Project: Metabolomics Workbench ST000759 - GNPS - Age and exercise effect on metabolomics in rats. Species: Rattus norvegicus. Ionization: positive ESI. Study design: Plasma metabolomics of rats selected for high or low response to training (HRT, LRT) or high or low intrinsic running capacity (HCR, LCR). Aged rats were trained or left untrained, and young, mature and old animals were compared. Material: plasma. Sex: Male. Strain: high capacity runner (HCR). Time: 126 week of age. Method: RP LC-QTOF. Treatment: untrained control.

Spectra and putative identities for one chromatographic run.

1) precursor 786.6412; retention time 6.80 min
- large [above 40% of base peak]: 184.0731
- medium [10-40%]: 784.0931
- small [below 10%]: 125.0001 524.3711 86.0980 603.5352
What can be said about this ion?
Precursor ion composition C45H89NO7P+; no structure assigned.

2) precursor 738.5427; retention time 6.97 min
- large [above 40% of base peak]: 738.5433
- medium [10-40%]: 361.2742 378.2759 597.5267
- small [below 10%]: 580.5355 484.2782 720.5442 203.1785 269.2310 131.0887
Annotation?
Likely formula C42H76NO7P ([M+H]+, ion C42H77NO7P+).

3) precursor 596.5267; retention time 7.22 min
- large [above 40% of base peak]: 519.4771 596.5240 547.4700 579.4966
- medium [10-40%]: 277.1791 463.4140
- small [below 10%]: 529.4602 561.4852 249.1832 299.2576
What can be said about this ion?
Best ion formula, uncertain: C36H70NO5+.

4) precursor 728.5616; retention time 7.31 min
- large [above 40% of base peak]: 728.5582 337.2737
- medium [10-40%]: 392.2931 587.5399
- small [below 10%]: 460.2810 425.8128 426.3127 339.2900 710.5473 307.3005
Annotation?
Peaks explained: 587.5399 C39H71O3+, 337.2737 C21H37O3+. Lipid PE O-36:3 (C41H78NO7P, [M+H]+); chains and positions are not fixed.

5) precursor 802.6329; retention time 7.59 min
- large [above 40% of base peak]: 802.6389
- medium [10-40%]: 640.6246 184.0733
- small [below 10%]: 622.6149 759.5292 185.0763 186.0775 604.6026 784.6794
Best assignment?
Peaks explained: 640.6246 C40H82NO4+, 622.6149 C40H80NO3+, 184.0733 C5H15NO4P+. Level 3: PC 37:1 | C45H88NO8P | [M+H]+. Only the total of carbons and double bonds is known.

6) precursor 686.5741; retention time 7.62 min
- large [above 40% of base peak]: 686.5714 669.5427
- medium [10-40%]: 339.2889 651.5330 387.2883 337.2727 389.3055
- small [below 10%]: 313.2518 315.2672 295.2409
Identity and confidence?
Fragments: 669.5427 C43H73O5+, 651.5330 C43H71O4+, 387.2883 C25H39O3+, 339.2889 C21H39O3+. Level 3: DG 40:6 | C43H72O5 | [M+NH4]+.

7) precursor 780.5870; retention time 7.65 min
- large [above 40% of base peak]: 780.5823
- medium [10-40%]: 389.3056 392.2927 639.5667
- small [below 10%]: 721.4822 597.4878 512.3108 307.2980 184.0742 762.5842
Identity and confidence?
Tentative: PE O-40:5 (C45H82NO7P, [M+H]+).

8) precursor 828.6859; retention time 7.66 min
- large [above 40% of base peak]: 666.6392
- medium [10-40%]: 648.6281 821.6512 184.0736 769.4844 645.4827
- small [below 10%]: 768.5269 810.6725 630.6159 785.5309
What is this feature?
Lipid HexCer 42:0;O4 (C48H95NO10, [M+H-H2O]+); chains and positions are not fixed.

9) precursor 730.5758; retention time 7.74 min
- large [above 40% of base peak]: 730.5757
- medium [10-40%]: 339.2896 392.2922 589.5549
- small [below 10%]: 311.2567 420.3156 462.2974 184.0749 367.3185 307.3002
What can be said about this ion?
Main product ions: 589.5549 C39H73O3+, 392.2922 C20H43NO4P+, 339.2896 C21H39O3+. The ion is C41H81NO7P+. Class: Glycerophospholipids.

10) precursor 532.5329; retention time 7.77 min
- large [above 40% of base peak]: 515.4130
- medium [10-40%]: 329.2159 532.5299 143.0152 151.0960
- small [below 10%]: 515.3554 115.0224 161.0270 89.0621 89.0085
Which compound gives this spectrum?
Not annotated.

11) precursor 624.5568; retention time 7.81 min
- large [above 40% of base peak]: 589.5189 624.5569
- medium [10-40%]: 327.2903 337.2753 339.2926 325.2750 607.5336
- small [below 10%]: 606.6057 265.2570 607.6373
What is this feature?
Peaks explained: 589.5189 C38H69O4+, 327.2903 C20H39O3+. The ion is C38H74NO5+.

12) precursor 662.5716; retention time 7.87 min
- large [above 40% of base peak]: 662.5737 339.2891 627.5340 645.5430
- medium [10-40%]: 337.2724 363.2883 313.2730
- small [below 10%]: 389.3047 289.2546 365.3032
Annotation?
Assigned ions: 645.5430 C41H73O5+, 627.5340 C41H71O4+, 363.2883 C23H39O3+, 339.2891 C21H39O3+, 337.2724 C21H37O3+, 313.2730 C19H37O3+. Fragments are those of a diacylglycerol. Mass fits DG 38:4, C41H72O5, as [M+NH4]+. Sum composition; the individual chains are not resolved.

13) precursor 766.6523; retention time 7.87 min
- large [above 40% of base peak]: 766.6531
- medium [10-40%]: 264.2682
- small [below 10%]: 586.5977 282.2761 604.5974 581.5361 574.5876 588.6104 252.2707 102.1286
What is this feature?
Likely formula C46H89NO8 ([M+H-H2O]+, ion C46H88NO7+).

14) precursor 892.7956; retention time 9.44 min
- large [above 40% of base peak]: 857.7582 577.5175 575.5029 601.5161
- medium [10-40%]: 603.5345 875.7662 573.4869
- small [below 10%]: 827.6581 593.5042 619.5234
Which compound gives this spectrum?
Likely formula C55H102O7 ([M+NH4]+, ion C55H106NO7+).

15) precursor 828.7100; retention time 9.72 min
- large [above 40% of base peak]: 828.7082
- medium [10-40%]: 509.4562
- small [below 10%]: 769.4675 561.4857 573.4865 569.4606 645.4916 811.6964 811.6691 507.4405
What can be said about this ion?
The ion is C52H94NO6+.

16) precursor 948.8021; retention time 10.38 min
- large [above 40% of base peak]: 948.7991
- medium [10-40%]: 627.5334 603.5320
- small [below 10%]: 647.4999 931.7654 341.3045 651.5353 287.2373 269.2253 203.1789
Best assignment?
The ion is C61H106NO6+.

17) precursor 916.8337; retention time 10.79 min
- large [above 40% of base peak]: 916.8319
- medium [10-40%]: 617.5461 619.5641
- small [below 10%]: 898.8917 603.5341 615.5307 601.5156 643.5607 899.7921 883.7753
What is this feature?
The ion is best explained as C58H110NO6+.

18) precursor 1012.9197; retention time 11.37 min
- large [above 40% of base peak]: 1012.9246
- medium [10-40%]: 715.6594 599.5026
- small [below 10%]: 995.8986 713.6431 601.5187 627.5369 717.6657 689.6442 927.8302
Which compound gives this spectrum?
Best ion formula, uncertain: C65H122NO6+.

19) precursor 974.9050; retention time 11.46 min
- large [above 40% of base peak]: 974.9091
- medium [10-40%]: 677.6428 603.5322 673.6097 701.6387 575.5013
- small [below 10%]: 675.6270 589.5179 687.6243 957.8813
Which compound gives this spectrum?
Likely formula C62H116O6 ([M+NH4]+, ion C62H120NO6+).

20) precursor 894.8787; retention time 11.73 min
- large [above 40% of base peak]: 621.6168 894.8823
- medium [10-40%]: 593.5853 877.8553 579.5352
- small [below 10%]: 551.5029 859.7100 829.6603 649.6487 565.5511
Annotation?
Best ion formula, uncertain: C57H116NO5+.

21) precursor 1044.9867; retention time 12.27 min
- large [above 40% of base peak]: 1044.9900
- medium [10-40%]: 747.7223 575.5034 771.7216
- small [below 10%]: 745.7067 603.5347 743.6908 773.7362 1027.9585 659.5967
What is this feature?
Likely formula C67H126O6 ([M+NH4]+, ion C67H130NO6+).

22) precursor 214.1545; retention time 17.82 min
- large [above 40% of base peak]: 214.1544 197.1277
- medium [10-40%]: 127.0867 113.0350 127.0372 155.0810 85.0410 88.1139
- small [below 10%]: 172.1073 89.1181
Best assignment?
Fragments: 197.1277 C10H17N2O2+, 127.0867 C6H11N2O+, 113.0350 C4H5N2O2+. Best ion formula, uncertain: C10H20N3O2+.
